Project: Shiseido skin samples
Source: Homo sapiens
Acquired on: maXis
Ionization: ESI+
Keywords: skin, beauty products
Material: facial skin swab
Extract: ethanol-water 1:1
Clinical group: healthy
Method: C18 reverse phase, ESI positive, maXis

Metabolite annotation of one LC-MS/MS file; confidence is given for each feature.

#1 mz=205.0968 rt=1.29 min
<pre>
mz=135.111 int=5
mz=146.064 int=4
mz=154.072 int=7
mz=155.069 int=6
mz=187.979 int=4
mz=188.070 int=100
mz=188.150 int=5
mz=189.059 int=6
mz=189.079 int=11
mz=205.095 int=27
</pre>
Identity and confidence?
C11H13N2O2+; most likely C11H12N2O2 as [M+H]+. No structure assigned. Confidence 0.90.
Candidates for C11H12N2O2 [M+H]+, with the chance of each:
  2-(1H-indol-3-ylmethylamino)acetic acid, O=C(O)CNCc1c[nH]c2ccccc12, p=0.18
  Tryptophan, NC(Cc1c[nH]c2ccccc12)C(=O)O, p=0.04
  other, p=0.78
Peak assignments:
  205.095 = C11H13N2O2+ precursor
  188.070 = C11H10NO2+ (NH3 lost)

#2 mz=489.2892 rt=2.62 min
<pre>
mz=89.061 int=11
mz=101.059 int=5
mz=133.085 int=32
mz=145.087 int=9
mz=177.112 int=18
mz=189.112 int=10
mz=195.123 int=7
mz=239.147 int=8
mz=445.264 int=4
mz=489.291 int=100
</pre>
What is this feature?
Level 3: related to the [M+H]+ ion of decaethylene glycol, OCCOCCOCCOCCOCCOCCOCCOCCOCCOCCO, with +CH2O (+30.0106 Da). (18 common, 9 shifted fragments) Ion C21H45O12+, neutral C21H44O12. The link is tentative.
Peak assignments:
  489.291 = C21H45O12+ precursor
  445.264 = C19H41O11+ (C2H4O lost)
  239.147 = C10H23O6+
  195.123 = C8H19O5+
  177.112 = C8H17O4+
  133.085 = C6H13O3+
  89.061 = C4H9O2+

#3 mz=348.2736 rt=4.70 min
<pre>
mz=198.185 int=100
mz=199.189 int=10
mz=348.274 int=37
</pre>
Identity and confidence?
C18H38NO5+; most likely C18H37NO5 as [M+H]+. No structure assigned. Confidence 1.00.
Candidates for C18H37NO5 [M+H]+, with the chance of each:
  CCCCCCCCCC(=O)NCCOCCOCCOCCO (in silico), p=0.23
  other, p=0.77
Peak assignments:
  348.274 = C18H38NO5+ precursor
  198.185 = C12H24NO+

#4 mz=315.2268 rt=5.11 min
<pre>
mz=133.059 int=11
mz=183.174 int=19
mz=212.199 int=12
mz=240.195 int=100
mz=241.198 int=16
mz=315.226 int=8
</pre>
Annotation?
C16H31N2O4+; most likely C16H30N2O4 as [M+H]+. No structure assigned. Likely class: Carboxylic acids and derivatives. Confidence 0.94.
Candidates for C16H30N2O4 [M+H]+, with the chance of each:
  2-[[2-(dodecanoylamino)acetyl]amino]acetic acid, CCCCCCCCCCCC(=O)NCC(=O)NCC(=O)O, p=0.44
  other, p=0.56
Peak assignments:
  315.226 = C16H31N2O4+ precursor
  240.195 = C14H26NO2+ (C2H5NO2 lost)
  212.199 = C13H26NO+
  183.174 = C12H23O+
  133.059 = C4H9N2O3+

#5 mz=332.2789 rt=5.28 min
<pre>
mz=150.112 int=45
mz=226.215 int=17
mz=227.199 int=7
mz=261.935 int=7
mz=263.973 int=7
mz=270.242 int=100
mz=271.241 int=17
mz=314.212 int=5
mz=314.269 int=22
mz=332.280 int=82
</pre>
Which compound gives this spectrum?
C18H38NO4+; most likely C18H37NO4 as [M+H]+. No structure assigned. Likely class: Fatty Acyls. Confidence 0.95.
Candidates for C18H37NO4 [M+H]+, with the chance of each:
  CCCCCCCCCCCC(=O)N(CCO)CCOCCO (in silico), p=0.21
  other, p=0.79
Peak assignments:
  332.280 = C18H38NO4+ precursor
  314.269 = C18H36NO3+ (H2O lost)
  270.242 = C16H32NO2+ (C2H6O2 lost)
  227.199 = C14H27O2+
  226.215 = C14H28NO+
  150.112 = C6H16NO3+

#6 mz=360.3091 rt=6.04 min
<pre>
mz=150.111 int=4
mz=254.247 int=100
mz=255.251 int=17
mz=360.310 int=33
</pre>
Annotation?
C20H42NO4+; most likely C20H41NO4 as [M+H]+. No structure assigned. Confidence 0.99.
Candidates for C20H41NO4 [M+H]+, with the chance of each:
  CCCCCCCCCCCCCC(=O)NCCOCCOCCO (in silico), p=0.23
  other, p=0.77
Peak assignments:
  360.310 = C20H42NO4+ precursor
  254.247 = C16H32NO+
  150.111 = C6H16NO3+

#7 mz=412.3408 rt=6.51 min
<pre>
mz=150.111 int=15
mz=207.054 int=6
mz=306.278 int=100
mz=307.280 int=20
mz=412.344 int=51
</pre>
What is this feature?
Ion formula C24H46NO4+; adduct and structure open. Likely class: Fatty Acyls. Confidence 0.99.
Peak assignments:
  412.344 = C24H46NO4+ precursor
  306.278 = C20H36NO+
  150.111 = C6H16NO3+

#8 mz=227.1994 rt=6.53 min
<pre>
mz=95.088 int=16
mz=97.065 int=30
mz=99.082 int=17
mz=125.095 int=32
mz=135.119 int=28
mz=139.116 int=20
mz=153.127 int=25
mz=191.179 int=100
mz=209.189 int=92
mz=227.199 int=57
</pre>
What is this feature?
Ion formula C14H27O2+; adduct and structure open. Confidence 0.99.
Candidates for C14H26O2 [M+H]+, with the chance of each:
  delta-Tetradecalactone, CCCCCCCCCC1CCCC(=O)O1, p=0.24
  gamma-Tetradecalactone, CCCCCCCCCCC1CCC(=O)O1, p=0.05
  5-(5-methylnonyl)oxolan-2-one, CCCCC(C)CCCCC1CCC(=O)O1, p=0.03
  other, p=0.68
Peak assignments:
  227.199 = C14H27O2+ precursor
  209.189 = C14H25O+ (H2O lost)
  191.179 = C14H23+ (2 H2O lost)
  153.127 = C10H17O+ (C4H10O lost)
  125.095 = C8H13O+
  97.065 = C6H9O+

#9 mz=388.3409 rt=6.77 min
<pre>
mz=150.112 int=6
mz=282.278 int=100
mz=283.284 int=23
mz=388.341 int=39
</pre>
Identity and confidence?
Tentative composition C22H46NO4+. Confidence 0.63.
Candidates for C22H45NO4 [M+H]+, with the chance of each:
  N-[2-[2-(2-hydroxyethoxy)ethoxy]ethyl]hexadecanamide, CCCCCCCCCCCCCCCC(=O)NCCOCCOCCO, p=0.14
  other, p=0.86
Peak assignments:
  388.341 = C22H46NO4+ precursor
  282.278 = C18H36NO+
  150.112 = C6H16NO3+

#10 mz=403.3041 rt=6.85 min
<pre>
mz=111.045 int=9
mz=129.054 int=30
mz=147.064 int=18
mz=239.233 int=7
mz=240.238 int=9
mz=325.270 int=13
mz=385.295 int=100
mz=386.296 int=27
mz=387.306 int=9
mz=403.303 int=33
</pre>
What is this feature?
Ion formula C22H43O6+; adduct and structure open. Likely class: Fatty Acyls. Confidence 0.99.
Candidates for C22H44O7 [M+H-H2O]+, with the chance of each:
  CCCCCCCCCCCCCCCC(=O)OC(C(O)CO)C(O)C(O)CO, p=0.13
  CCCCCCCCCCCCCCCC(=O)OC(CO)C(O)C(O)C(O)CO, p=0.10
  2,3,4,5,6-pentahydroxyhexyl hexadecanoate, CCCCCCCCCCCCCCCC(=O)OCC(O)C(O)C(O)C(O)CO, p=0.05
  other, p=0.72
Peak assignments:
  403.303 = C22H43O6+ precursor
  385.295 = C22H41O5+ (H2O lost)
  147.064 = C6H11O4+
  129.054 = C6H9O3+
  111.045 = C6H7O2+

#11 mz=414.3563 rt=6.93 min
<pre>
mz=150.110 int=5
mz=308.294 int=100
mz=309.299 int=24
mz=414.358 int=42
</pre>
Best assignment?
Ion formula C24H48NO4+; adduct and structure open. Likely class: Carboxylic acids and derivatives. Confidence 1.00.
Peak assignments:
  414.358 = C24H48NO4+ precursor
  308.294 = C20H38NO+
